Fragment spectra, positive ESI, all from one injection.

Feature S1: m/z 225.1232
(55.055,28.32) C4H7+ (C7H10N2O3 lost)
(57.070,22.86) C4H9+ (C7H8N2O3 lost)
(67.054,37.50) C5H7+ (C6H10N2O3 lost)
(68.049,8.47) C4H6N+ (C7H11NO3 lost)
(69.070,25.07) C5H9+ (C6H8N2O3 lost)
(70.065,20.83) C4H8N+ (C7H9NO3 lost)
(70.942,11.75)
(71.049,10.99) C4H7O+ (C7H10N2O2 lost)
(71.086,8.26) C5H11+ (C6H6N2O3 lost)
(72.081,10.22) C4H10N+ (C7H7NO3 lost)
(79.054,10.41) C6H7+ (C5H10N2O3 lost)
(81.033,17.02) C5H5O+ (C6H12N2O2 lost)
(81.070,42.58) C6H9+ (C5H8N2O3 lost)
(83.049,13.43) C5H7O+ (C6H10N2O2 lost)
(83.086,18.71) C6H11+ (C5H6N2O3 lost)
(84.044,95.12) C4H6NO+ (C7H11NO2 lost)
(84.081,14.40) C5H10N+ (C6H7NO3 lost)
(86.060,17.76) C4H8NO+ (C7H9NO2 lost)
(86.096,100.00) C5H12N+ (C6H5NO3 lost)
(91.054,14.17) C7H7+ (C4H10N2O3 lost)
(93.070,12.49) C7H9+ (C4H8N2O3 lost)
(95.049,11.98) C6H7O+ (C5H10N2O2 lost)
(95.085,41.55) C7H11+ (C4H6N2O3 lost)
(97.065,9.60) C6H9O+ (C5H8N2O2 lost)
(98.060,13.15) C5H8NO+ (C6H9NO2 lost)
(105.070,17.99) C8H9+ (C3H8N2O3 lost)
(109.101,21.14) C8H13+ (C3H4N2O3 lost)
(111.968,28.74)
(114.055,9.19) C5H8NO2+ (C6H9NO lost)
(119.085,14.81) C9H11+ (C2H6N2O3 lost)
(129.065,11.99) C5H9N2O2+ (C6H8O lost)
(151.062,44.65)
(157.098,8.38) C7H13N2O2+ (C4H4O lost)
(197.128,48.07) C10H17N2O2+ (CO lost)
(207.114,8.58) C11H15N2O2+ (H2O lost)
(225.124,39.01) precursor
Annotation: The ion is C11H17N2O3+. (p = 0.96). Elutes at 0.1 min.

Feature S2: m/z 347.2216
(55.055,5.89) C4H7+
(67.054,16.02) C5H7+
(81.070,30.76) C6H9+
(85.065,5.00) C5H9O+
(91.054,6.19) C7H7+
(93.070,28.74) C7H9+
(95.085,28.10) C7H11+
(105.070,19.93) C8H9+
(107.086,16.27) C8H11+
(109.101,6.87) C8H13+
(113.060,6.87)
(117.069,7.18) C9H9+
(119.086,8.04) C9H11+
(120.081,14.59)
(121.101,15.54) C9H13+
(131.086,7.86) C10H11+
(133.101,6.62) C10H13+
(135.116,8.56) C10H15+
(143.085,5.28) C11H11+
(145.102,8.76) C11H13+
(157.101,16.87) C12H13+ (C9H18O4 lost)
(159.081,5.76) C11H11O+ (C10H20O3 lost)
(159.117,7.66) C12H15+ (C9H16O4 lost)
(173.096,7.71) C12H13O+ (C9H18O3 lost)
(183.116,5.38) C14H15+ (C7H16O4 lost)
(209.132,5.26)
(223.148,5.70)
(251.179,6.20)
(269.190,18.75) C19H25O+ (C2H6O3 lost)
(287.200,7.14) C19H27O2+ (C2H4O2 lost)
(293.190,16.55) C21H25O+ (3 H2O lost)
(311.199,32.01) C21H27O2+ (2 H2O lost)
(311.235,8.62)
(329.210,44.24) C21H29O3+ (H2O lost)
(329.246,5.74)
(347.221,100.00) precursor
Annotation: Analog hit: Alfaxalone | CC(=O)C1CCC2C3CCC4CC(O)CCC4(C)C3C(=O)CC12C | [M+H]+ | delta +13.9793 | +O -H2. 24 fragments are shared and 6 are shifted. That gives C21H30O4 ([M+H]+). The link is tentative. Elutes at 0.2 min.

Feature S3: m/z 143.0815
(55.018,9.04) C3H3O+ (C3H8N2O lost)
(55.055,42.61) C4H7+ (C2H4N2O2 lost)
(56.050,3.63)
(56.943,5.53)
(57.034,3.94)
(57.943,5.51)
(58.065,11.40) C3H8N+ (C3H3NO2 lost)
(69.034,28.04) C4H5O+ (C2H6N2O lost)
(69.070,12.37) C5H9+ (CH2N2O2 lost)
(70.065,87.82) C4H8N+ (C2H3NO2 lost)
(72.044,19.01) C3H6NO+ (C3H5NO lost)
(72.081,100.00) C4H10N+ (C2HNO2 lost)
(72.937,10.15)
(73.029,11.51) C3H5O2+ (C3H6N2 lost)
(73.938,4.10)
(79.054,4.74)
(81.070,3.69)
(83.049,12.41) C5H7O+ (CH4N2O lost)
(83.086,4.53)
(84.045,31.82) C4H6NO+ (C2H5NO lost)
(84.081,9.37) C5H10N+ (CHNO2 lost)
(90.948,4.25)
(97.028,28.98) C5H5O2+ (CH6N2 lost)
(97.065,5.57)
(97.076,34.11) C5H9N2+ (CH2O2 lost)
(97.101,3.93)
(98.060,60.43) C5H8NO+ (CH3NO lost)
(98.096,45.09)
(101.034,4.46) C3H5N2O2+ (C3H6 lost)
(102.091,14.80)
(107.085,3.49)
(114.966,5.48)
(115.087,58.77) C5H11N2O+ (CO lost)
(125.023,30.50)
(128.062,3.49)
(143.081,50.16) precursor
Annotation: The ion is C6H11N2O2+. (p = 0.99). Elutes at 0.2 min.

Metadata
Acquired on: Q Exactive
Study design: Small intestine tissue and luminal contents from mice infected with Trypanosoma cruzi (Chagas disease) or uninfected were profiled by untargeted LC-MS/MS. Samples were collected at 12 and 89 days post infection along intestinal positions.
Run type: pooled QC
Method: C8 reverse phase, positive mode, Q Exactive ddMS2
Dataset: Mice GIMap Small-Intestine Positive
